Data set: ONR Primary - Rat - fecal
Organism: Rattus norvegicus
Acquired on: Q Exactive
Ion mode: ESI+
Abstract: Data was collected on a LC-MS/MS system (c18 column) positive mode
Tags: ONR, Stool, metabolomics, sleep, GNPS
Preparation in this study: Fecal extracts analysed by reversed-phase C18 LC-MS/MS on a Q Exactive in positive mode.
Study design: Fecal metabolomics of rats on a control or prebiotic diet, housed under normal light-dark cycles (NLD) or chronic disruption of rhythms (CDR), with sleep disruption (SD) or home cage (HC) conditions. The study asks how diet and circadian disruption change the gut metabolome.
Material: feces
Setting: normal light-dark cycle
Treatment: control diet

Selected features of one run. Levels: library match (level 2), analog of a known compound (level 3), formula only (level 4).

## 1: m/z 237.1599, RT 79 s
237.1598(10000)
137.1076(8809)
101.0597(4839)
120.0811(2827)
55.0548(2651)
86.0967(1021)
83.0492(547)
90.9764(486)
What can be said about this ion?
The ion is C13H21N2O2+. Estimated probability 0.98.
Peak assignments: 55.0548: C4H7+ loss of C9H14N2O2 | 83.0492: C5H7O+ loss of C8H14N2O | 86.0967: C5H12N+ loss of C8H9NO2 | 101.0597: C5H9O2+ loss of C8H12N2 | 120.0811: C8H10N+ loss of C5H11NO2 | 137.1076: C8H13N2+ loss of C5H8O2 | 237.1598: C13H21N2O2+ (precursor)

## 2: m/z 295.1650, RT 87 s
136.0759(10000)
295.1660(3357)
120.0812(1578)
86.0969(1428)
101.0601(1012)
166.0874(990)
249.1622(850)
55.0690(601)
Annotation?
Formula C15H22N2O4, ion [M+H]+. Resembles H-Tyr-Leu-OH (CC(C)CC(NC(=O)C(N)Cc1ccc(O)cc1)C(=O)O) but not peak for peak; possibly an isomer. Belongs to Organic acids and derivatives / Carboxylic acids and derivatives.
Peak assignments: 86.0969: C5H12N+ | 120.0812: C8H10N+ loss of C7H13NO4 | 136.0759: C8H10NO+ loss of C7H13NO3 | 166.0874: C9H12NO2+ loss of C6H11NO2 | 295.1660: C15H23N2O4+ (precursor)

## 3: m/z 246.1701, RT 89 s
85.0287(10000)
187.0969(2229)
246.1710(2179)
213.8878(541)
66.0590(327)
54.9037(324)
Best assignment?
The ion is C12H24NO4+. Estimated probability 0.93.
Peak assignments: 85.0287: C4H5O2+ loss of C8H19NO2 | 187.0969: C9H15O4+ loss of C3H9N | 246.1710: C12H24NO4+ (precursor)

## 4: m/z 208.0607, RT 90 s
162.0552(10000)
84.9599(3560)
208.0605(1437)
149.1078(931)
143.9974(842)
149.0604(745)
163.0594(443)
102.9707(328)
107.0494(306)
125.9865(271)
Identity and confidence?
C10H10NO4+; most likely C10H9NO4 as [M+H]+. No structure assigned. Estimated probability 0.90.
Peak assignments: 149.0604: C9H9O2+ loss of CHNO2 | 162.0552: C9H8NO2+ loss of CH2O2 | 208.0605: C10H10NO4+ (precursor)

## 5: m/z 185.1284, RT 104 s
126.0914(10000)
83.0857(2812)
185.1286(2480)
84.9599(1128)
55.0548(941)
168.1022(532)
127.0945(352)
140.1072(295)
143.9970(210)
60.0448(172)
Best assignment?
The ion is C9H17N2O2+. Estimated probability 0.94.
Peak assignments: 55.0548: C4H7+ loss of C5H10N2O2 | 83.0857: C6H11+ loss of C3H6N2O2 | 126.0914: C7H12NO+ loss of C2H5NO | 168.1022: C9H14NO2+ loss of NH3 | 185.1286: C9H17N2O2+ (precursor)
